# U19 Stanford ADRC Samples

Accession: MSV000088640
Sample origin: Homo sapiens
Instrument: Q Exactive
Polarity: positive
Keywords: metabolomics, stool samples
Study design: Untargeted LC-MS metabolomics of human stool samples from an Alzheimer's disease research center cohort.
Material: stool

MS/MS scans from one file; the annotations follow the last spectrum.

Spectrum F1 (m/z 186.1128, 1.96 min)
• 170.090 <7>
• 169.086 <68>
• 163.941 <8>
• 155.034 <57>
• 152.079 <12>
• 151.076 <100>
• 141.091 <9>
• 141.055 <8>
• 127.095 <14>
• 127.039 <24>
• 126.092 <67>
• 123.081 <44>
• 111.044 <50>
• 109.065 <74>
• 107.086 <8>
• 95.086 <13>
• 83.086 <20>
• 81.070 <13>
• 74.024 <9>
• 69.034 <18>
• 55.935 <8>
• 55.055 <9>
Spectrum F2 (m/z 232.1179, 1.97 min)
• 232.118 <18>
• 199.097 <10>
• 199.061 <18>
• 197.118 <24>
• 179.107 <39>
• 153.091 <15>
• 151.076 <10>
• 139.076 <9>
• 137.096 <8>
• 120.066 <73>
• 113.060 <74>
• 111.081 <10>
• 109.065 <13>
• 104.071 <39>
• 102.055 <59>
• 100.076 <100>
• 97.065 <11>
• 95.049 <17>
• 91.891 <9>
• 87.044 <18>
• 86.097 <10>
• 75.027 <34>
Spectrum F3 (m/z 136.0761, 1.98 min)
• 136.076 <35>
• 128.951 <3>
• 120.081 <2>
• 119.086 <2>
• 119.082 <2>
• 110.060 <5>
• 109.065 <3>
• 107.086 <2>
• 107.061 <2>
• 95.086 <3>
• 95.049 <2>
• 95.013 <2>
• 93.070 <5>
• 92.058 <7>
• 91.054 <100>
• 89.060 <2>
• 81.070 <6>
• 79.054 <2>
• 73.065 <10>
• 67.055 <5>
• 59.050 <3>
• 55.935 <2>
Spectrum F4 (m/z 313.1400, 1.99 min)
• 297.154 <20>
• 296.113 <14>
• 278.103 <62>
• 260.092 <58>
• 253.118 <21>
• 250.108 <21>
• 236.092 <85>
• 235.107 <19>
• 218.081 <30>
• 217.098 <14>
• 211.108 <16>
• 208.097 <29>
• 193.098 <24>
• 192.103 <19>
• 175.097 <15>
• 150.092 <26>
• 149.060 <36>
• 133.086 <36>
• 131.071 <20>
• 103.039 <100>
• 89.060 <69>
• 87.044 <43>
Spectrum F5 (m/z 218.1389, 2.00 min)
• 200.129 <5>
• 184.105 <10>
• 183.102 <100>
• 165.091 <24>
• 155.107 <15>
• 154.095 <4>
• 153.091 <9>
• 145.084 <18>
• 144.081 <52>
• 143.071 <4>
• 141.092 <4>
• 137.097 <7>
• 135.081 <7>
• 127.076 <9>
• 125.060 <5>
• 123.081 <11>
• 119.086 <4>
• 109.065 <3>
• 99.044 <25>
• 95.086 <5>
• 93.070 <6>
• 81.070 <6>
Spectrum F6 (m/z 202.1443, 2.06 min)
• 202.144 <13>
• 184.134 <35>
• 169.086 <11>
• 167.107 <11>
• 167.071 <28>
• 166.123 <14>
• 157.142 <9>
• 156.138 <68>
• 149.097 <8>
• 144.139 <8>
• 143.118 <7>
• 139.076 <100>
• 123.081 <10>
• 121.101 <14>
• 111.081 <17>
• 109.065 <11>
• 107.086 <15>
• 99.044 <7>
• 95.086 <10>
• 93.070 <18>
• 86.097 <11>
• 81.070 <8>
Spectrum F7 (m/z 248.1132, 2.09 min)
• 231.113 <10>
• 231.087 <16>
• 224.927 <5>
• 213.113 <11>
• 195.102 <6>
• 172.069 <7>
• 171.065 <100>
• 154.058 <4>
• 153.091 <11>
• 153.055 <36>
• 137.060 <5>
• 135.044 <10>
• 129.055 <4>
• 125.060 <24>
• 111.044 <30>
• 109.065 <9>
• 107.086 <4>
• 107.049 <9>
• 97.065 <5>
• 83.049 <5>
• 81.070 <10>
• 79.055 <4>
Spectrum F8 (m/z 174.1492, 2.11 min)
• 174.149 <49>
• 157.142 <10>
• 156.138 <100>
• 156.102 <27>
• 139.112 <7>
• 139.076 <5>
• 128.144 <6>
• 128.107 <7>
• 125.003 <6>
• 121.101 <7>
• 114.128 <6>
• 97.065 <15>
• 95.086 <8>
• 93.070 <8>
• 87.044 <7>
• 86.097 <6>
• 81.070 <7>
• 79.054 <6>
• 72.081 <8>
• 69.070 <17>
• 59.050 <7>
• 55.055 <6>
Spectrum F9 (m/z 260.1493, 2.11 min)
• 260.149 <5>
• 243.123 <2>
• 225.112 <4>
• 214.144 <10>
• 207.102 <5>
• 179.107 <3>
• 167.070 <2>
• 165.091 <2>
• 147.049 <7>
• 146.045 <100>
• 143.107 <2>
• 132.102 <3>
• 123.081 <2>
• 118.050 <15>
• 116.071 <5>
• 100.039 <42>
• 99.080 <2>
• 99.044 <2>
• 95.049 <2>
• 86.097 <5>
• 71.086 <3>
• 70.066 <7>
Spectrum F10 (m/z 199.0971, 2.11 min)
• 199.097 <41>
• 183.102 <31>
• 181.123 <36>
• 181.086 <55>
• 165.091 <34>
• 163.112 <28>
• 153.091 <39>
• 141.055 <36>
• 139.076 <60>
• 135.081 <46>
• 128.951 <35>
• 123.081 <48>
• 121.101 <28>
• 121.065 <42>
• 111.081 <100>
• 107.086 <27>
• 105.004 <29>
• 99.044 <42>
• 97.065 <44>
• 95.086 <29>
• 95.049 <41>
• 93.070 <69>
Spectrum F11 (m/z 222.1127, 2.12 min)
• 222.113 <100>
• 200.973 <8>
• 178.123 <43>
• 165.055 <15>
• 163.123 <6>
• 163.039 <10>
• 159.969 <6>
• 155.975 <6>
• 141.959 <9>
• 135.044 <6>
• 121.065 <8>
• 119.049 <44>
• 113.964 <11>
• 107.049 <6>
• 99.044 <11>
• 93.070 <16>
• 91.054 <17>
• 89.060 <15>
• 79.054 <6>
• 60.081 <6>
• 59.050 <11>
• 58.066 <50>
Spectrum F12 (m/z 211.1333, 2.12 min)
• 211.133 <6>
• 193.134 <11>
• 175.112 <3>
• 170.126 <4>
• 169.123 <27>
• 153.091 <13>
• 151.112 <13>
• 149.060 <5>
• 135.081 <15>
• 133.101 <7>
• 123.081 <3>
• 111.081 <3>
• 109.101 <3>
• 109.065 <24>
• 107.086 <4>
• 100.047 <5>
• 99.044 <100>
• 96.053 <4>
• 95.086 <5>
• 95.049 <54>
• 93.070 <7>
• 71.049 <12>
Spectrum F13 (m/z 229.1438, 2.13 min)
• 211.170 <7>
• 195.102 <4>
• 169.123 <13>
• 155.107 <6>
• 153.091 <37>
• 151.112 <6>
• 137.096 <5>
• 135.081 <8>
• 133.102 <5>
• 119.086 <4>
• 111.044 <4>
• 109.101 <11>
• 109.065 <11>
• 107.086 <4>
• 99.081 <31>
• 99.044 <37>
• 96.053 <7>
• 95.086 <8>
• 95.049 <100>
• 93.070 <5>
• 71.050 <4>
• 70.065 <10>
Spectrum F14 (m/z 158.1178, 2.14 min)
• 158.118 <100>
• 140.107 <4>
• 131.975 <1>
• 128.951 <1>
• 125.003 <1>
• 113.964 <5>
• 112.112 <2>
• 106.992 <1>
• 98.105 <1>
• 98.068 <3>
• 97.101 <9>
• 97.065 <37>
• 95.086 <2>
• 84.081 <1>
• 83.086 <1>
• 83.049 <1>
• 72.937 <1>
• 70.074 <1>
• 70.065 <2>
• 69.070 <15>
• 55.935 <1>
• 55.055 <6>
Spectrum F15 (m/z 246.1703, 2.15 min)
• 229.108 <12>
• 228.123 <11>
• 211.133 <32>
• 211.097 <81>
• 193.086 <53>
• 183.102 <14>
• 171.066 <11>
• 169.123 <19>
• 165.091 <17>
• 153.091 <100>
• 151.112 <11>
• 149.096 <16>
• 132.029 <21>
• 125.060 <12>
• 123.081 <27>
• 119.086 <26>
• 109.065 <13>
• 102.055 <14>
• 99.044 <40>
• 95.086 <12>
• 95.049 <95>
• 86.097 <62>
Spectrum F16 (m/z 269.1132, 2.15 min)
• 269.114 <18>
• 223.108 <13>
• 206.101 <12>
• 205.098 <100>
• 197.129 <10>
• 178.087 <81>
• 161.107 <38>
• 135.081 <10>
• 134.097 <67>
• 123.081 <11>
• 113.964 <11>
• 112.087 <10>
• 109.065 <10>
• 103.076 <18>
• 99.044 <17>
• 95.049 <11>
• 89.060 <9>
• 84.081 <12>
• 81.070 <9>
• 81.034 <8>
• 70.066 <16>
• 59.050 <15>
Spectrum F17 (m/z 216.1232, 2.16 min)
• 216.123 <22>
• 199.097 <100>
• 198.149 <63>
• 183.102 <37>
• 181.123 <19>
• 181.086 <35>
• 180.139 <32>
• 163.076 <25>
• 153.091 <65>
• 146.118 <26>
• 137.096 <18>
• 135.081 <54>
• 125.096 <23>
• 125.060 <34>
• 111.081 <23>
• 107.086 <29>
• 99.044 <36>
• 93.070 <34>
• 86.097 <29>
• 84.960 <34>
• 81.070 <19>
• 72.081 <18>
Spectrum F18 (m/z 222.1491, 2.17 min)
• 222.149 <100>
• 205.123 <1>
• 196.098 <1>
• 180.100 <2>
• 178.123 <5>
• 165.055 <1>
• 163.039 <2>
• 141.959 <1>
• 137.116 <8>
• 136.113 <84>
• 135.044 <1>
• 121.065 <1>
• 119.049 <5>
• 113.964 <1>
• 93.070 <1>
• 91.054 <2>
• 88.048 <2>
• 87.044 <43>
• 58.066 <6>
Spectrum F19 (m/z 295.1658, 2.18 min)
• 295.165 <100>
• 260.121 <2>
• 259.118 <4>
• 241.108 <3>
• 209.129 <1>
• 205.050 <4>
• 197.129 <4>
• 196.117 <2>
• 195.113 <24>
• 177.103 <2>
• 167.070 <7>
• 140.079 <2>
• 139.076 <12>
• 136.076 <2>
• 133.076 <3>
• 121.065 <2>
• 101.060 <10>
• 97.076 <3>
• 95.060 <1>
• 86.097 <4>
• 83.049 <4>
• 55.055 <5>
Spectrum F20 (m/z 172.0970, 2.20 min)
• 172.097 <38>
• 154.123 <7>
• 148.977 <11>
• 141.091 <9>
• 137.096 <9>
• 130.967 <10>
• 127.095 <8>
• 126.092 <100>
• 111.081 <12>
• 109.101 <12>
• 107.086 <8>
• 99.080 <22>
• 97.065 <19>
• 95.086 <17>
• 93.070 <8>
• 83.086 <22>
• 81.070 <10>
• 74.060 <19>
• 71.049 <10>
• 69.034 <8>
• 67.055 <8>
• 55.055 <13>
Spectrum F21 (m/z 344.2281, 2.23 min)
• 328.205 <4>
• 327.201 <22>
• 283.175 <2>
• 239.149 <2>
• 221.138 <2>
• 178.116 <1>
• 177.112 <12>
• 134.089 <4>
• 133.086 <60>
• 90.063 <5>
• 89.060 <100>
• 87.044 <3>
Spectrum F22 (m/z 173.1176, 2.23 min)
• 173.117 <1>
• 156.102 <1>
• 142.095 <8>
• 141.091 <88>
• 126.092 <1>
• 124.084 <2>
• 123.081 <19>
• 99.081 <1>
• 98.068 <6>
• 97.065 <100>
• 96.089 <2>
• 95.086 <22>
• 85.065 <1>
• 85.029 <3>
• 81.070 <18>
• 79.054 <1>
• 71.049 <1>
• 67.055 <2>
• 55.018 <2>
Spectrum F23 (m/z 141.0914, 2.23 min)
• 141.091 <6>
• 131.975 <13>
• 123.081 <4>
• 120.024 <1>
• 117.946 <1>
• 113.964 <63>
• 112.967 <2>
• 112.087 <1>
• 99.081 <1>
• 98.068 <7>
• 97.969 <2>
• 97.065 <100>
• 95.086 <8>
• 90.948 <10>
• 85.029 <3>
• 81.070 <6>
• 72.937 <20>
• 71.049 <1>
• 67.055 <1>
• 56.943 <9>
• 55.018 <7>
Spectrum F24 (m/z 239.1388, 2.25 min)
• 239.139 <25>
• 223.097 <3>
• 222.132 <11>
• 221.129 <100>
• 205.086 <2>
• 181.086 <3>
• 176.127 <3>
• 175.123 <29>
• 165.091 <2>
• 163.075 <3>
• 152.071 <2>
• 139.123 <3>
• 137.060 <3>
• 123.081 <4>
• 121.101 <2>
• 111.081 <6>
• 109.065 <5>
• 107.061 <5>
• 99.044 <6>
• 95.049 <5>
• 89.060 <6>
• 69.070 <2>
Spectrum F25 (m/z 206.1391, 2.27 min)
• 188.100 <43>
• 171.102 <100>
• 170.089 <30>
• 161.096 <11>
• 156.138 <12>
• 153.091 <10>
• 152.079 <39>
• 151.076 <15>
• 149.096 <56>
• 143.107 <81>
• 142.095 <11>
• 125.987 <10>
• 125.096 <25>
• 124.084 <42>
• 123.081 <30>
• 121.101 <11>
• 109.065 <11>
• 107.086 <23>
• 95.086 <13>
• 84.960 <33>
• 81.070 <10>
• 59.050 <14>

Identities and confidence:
F1 (186.1128): Composition C9H16NO3+; not identified further.
F2 (232.1179): C10H18NO5+; most likely C10H17NO5 as [M+H]+. No structure assigned.
F3 (136.0761): Composition C8H10NO+; not identified further. Estimated probability 1.00.
F4 (313.1400): Composition C14H21N2O6+; not identified further.
F5 (218.1389): Composition C10H20NO4+; not identified further.
F6 (202.1443): Composition C10H20NO3+; not identified further. Estimated probability 0.99.
F7 (248.1132): C10H18NO6+; most likely C10H14O6 as [M+NH4]+. No structure assigned.
F8 (174.1492): Composition C9H20NO2+; not identified further. Estimated probability 1.00.
Chance of each structure for C9H19NO2 [M+H]+: 9-aminononanoic acid, NCCCCCCCCC(=O)O: 0.19; none of these: 0.81
F9 (260.1493): C12H22NO5+; most likely C12H21NO5 as [M+H]+. No structure assigned. Class: Carboxylic acids and derivatives.
F10 (199.0971): Composition C10H15O4+; not identified further.
F11 (222.1127): Composition C12H16NO3+; not identified further. Estimated probability 1.00.
F12 (211.1333): Composition C12H19O3+; not identified further.
F13 (229.1438): C12H21O4+ fits the precursor and fragments; [M+H]+ of C12H20O4. Structure not assigned.
F14 (158.1178): Composition C8H16NO2+; not identified further.
F15 (246.1703): Composition C12H24NO4+; not identified further.
F16 (269.1132): C12H17N2O5+; most likely C12H16N2O5 as [M+H]+. No structure assigned. Class: Carboxylic acids and derivatives.
Chance of each structure for C12H16N2O5 [M+H]+: NC(CCCCn1c(C=O)ccc1C(=O)O)C(=O)O (in silico): 0.18; none of these: 0.82
F17 (216.1232): Composition C10H18NO4+; not identified further. Estimated probability 0.98.
F18 (222.1491): Composition C13H20NO2+; not identified further.
F19 (295.1658): C15H23N2O4+; most likely C15H22N2O4 as [M+H]+. No structure assigned.
F20 (172.0970): C8H14NO3+; most likely C8H13NO3 as [M+H]+. No structure assigned. Estimated probability 0.84.
F21 (344.2281): heptaethylene glycol, OCCOCCOCCOCCOCCOCCOCCO; C14H30O8, [M+NH4]+. No standard was run. Class: Organooxygen compounds.
Chance of each structure for C14H30O8 [M+NH4]+: heptaethylene glycol, OCCOCCOCCOCCOCCOCCOCCO: 0.96; none of these: 0.04
F22 (173.1176): C9H17O3+; most likely C9H16O3 as [M+H]+. No structure assigned.
Chance of each structure for C9H16O3 [M+H]+: methyl 3-(oxan-3-yl)propanoate, COC(=O)CCC1CCCOC1: 0.11; none of these: 0.89
F23 (141.0914): Composition C8H13O2+; not identified further. Estimated probability 1.00.
Chance of each structure for C8H12O2 [M+H]+: ethenyl hex-2-enoate, C=COC(=O)C=CCCC: 0.23; 6-ethenoxyhex-1-en-3-one, C=COCCCC(=O)C=C: 0.07; CCCC=CC(=O)CC=O (in silico): 0.05; 5-oxooct-6-enal, CC=CC(=O)CCCC=O: 0.04; ethenyl 4-methylpent-2-enoate, C=COC(=O)C=CC(C)C: 0.04; none of these: 0.57
F24 (239.1388): C12H19N2O3+; most likely C12H18N2O3 as [M+H]+. No structure assigned.
F25 (206.1391): C9H20NO4+; most likely C9H16O4 as [M+NH4]+. No structure assigned. Estimated probability 0.94.
